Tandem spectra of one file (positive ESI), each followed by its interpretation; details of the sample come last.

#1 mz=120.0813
52.9060 | 7%
54.9067 | 7%
78.9497 | 7%
91.0548 | 18% [C7H7+]
92.0532 | 6%
93.0713 | 16% [C7H9+]
101.0358 | 6%
102.0458 | 11%
103.0545 | 100% [C8H7+]
103.9698 | 6%
104.0581 | 17%
107.0735 | 9%
117.0618 | 11%
118.0646 | 16%
Call: The ion is C8H10N+. Possibly formed in the source. RT = 0.6 min

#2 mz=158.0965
70.9324 | 7%
104.0572 | 8%
115.0532 | 39% [C9H7+]
116.0624 | 14%
117.0583 | 26%
118.0659 | 10% [C8H8N+]
128.0473 | 12%
128.9409 | 10%
129.0596 | 8%
130.0640 | 18% [C9H8N+]
142.0652 | 30% [C10H8N+]
143.0733 | 100%
144.0787 | 22%
158.0973 | 22% [precursor]
Call: The ion is C11H12N+. Possibly formed in the source. RT = 2.2 min

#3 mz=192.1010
106.0652 | 20% [C7H8N+]
107.0754 | 27%
108.0813 | 17% [C7H10N+]
123.9635 | 15%
134.0596 | 52% [C8H8NO+]
135.0471 | 14%
146.0585 | 18% [C9H8NO+]
148.0787 | 16%
149.0851 | 61%
150.0906 | 59% [C9H12NO+]
151.0950 | 20%
162.0524 | 15%
174.0919 | 16% [C11H12NO+]
192.1013 | 100% [precursor]
Call: The ion is C11H14NO2+. RT = 2.6 min

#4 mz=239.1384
107.0611 | 32% [C6H7N2+]
108.0668 | 16%
119.0618 | 13% [C7H7N2+]
122.0709 | 9%
133.0750 | 12% [C8H9N2+]
145.0775 | 10% [C9H9N2+]
147.0891 | 16%
163.0363 | 9%
174.0914 | 9% [C11H12NO+]
175.1225 | 100% [C11H15N2+]
176.1265 | 17%
204.0097 | 11%
221.1270 | 46% [C12H17N2O2+]
222.1268 | 9%
Call: Ion formula probably C12H19N2O3+. RT = 2.7 min

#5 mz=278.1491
103.0512 | 17% [C3H7N2O2+]
104.0523 | 16%
105.0704 | 28% [C8H9+]
106.0652 | 91% [C7H8N+]
120.0818 | 28% [C8H10N+]
131.0592 | 59% [C8H7N2+]
132.0812 | 24% [C9H10N+]
133.0661 | 17%
146.0936 | 34% [C5H12N3O2+]
149.0205 | 17%
165.0645 | 21% [C8H9N2O2+]
260.1392 | 65% [C14H18N3O2+]
276.1370 | 16%
278.1490 | 100% [precursor]
Call: Ion C14H20N3O3+; neutral C14H19N3O3, RDBE 7; structure open. RT = 3.0 min

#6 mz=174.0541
91.0553 | 9% [C7H7+]
100.9138 | 8%
115.0573 | 8%
117.0703 | 8%
120.0658 | 9%
126.0430 | 9%
128.0479 | 100% [C9H6N+]
130.0375 | 8%
130.0715 | 11%
131.0868 | 8%
132.0430 | 11% [C8H6NO+]
137.9705 | 9%
146.0607 | 25% [C9H8NO+]
156.0596 | 8%
Call: Likely formula C10H7NO2 ([M+H]+, ion C10H8NO2+). RT = 3.0 min.
Possible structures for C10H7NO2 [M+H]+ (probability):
2-quinolinecarboxylic acid, O=C(O)c1ccc2ccccc2n1, p=0.35
1-Nitroso-2-naphthol, O=Nc1c(O)ccc2ccccc12, p=0.08
not listed, p=0.57

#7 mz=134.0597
62.0160 | 8%
67.0658 | 8%
89.0242 | 8%
91.0574 | 10%
102.0171 | 9%
103.0557 | 9%
104.0516 | 16%
105.0335 | 62% [C7H5O+]
106.0649 | 82% [C7H8N+]
107.0684 | 22%
116.0485 | 25% [C8H6N+]
117.0555 | 26%
118.0631 | 10%
134.0598 | 100% [precursor]
Call: Likely formula C8H7NO ([M+H]+, ion C8H8NO+). Class: Indoles and derivatives. RT = 3.0 min.
Possible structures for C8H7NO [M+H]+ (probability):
2-Oxindole, O=C1Cc2ccccc2N1, p=0.18
3-hydroxyindole, Oc1c[nH]c2ccccc12, p=0.04
not listed, p=0.78

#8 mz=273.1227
118.0533 | 14%
120.0783 | 12%
130.0667 | 10% [C9H8N+]
156.0812 | 43% [C11H10N+]
159.0889 | 10%
167.0710 | 17% [C9H11O3+]
182.0953 | 12% [C13H12N+]
184.0749 | 71% [C12H10NO+]
189.9976 | 10%
202.0849 | 41% [C12H12NO2+]
209.1066 | 100% [C14H13N2+]
210.1104 | 22%
215.0810 | 18% [C12H11N2O2+]
255.1135 | 37% [C15H15N2O2+]
Call: Level 4: C15H16N2O3 | [M+H]+. RT = 3.1 min

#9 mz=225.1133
91.0553 | 22% [C7H7+]
95.0880 | 12%
105.0704 | 25% [C8H9+]
109.1021 | 17% [C8H13+]
117.0710 | 18% [C9H9+]
119.0857 | 100% [C9H11+]
120.0884 | 12%
133.1006 | 32% [C10H13+]
137.0948 | 62% [C9H13O+]
148.0772 | 14%
154.0646 | 30%
161.0957 | 22% [C11H13O+]
181.0770 | 24%
199.0875 | 22%
Call: The ion is C12H17O4+. RT = 3.6 min

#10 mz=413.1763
130.0669 | 8% [C9H8N+]
133.0665 | 13% [C9H9O+]
144.0824 | 14% [C10H10N+]
146.0986 | 11%
164.0732 | 8%
172.0770 | 12% [C11H10NO+]
190.0883 | 75% [C11H12NO2+]
191.0902 | 10%
217.0980 | 14% [C12H13N2O2+]
235.1109 | 11% [C17H15O+]
245.0947 | 31%
261.1247 | 8%
291.1007 | 100%
292.1046 | 15%
Call: Likely formula C22H24N2O6 ([M+H]+, ion C22H25N2O6+). Class: Carboxylic acids and derivatives. RT = 3.8 min.
Possible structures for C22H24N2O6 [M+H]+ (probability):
O=C(O)CN1C(=O)C(NC(CC(O)c2ccccc2)C(=O)O)CCc2ccccc21 (in silico), p=0.21
not listed, p=0.79

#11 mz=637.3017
164.0748 | 36%
166.0913 | 41%
180.1046 | 50% [C7H15FNO3+]
311.1434 | 70%
313.1250 | 43%
313.1598 | 44%
337.1264 | 62%
338.1324 | 52%
339.1385 | 100%
452.2270 | 85%
478.2090 | 97%
479.2118 | 65%
480.2206 | 35%
619.2914 | 78% [C34H40FN4O6+]
Call: Level 4: C34H41FN4O7 | [M+H]+. RT = 4.4 min

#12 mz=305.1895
95.0869 | 5% [C7H11+]
108.0820 | 17% [C7H10N+]
120.0821 | 14% [C8H10N+]
121.0897 | 10%
122.0964 | 4%
124.0771 | 17% [C7H10NO+]
138.0927 | 21% [C8H12NO+]
162.0934 | 9%
166.0881 | 13% [C9H12NO2+]
167.0945 | 5%
180.1035 | 100% [C10H14NO2+]
181.1059 | 12%
245.1666 | 20% [C15H21N2O+]
246.1696 | 3%
Call: The ion is C17H25N2O3+. RT = 4.6 min

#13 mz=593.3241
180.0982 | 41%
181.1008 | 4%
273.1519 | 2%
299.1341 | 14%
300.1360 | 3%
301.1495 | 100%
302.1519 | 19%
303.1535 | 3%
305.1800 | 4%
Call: Not annotated. RT = 9.6 min

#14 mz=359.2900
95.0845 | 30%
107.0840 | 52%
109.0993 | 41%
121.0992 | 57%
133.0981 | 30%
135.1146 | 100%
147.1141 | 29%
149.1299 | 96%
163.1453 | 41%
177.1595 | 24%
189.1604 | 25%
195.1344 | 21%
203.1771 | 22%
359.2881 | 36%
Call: Not annotated. RT = 10.0 min

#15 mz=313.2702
95.0853 | 28% [C7H11+]
105.0692 | 16% [C8H9+]
107.0837 | 40% [C8H11+]
109.0986 | 16%
121.0990 | 18%
123.1145 | 37%
133.1013 | 22% [C10H13+]
141.1255 | 100% [C9H17O+]
142.1278 | 24%
147.1153 | 29% [C11H15+]
161.1298 | 18%
235.2400 | 18% [C17H31+]
245.2259 | 19% [C18H29+]
253.2505 | 36% [C17H33O+]
Call: Likely formula C19H36O3 ([M+H]+, ion C19H37O3+). Class: Fatty Acyls. RT = 12.3 min

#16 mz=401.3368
109.0658 | 3%
111.1159 | 2%
121.9650 | 3%
123.1147 | 2%
135.0792 | 2%
137.0584 | 100% [C8H9O2+]
138.0616 | 12%
151.0744 | 3%
163.0735 | 10% [C10H11O2+]
177.0890 | 35% [C11H13O2+]
178.0930 | 4%
191.1039 | 10%
193.1188 | 2%
399.3024 | 3%
Call: The ion is C27H45O2+. Class: Prenol lipids. RT = 12.4 min.
Possible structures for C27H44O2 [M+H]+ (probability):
CC(=CCCC1(C)CCc2cc(O)cc(C)c2O1)CCCC(C)CCCC(C)C, p=0.30
not listed, p=0.70

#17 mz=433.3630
123.0800 | 5% [C8H11O+]
150.0681 | 5%
151.0738 | 100% [C9H11O2+]
152.0769 | 15%
177.0897 | 5% [C11H13O2+]
191.1048 | 14% [C12H15O2+]
192.1066 | 2%
205.1209 | 6% [C13H17O2+]
Call: Likely formula C28H48O3 ([M+H]+, ion C28H49O3+). Class: Prenol lipids. RT = 12.9 min.
Possible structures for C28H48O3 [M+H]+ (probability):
13'-Hydroxy-gamma-tocopherol, Cc1c(O)cc2c(c1C)OC(C)(CCCC(C)CCCC(C)CCCC(C)CO)CC2, p=0.30
Cc1cc(O)c(C)c2c1OC(C)(CCCC(C)CCCC(C)CCCC(C)CO)CC2 (in silico), p=0.04
not listed, p=0.66

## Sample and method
Source: Homo sapiens
Acquired on: maXis
Study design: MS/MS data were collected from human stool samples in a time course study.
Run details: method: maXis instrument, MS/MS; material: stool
Data set: Human Stool Study from Human Stool
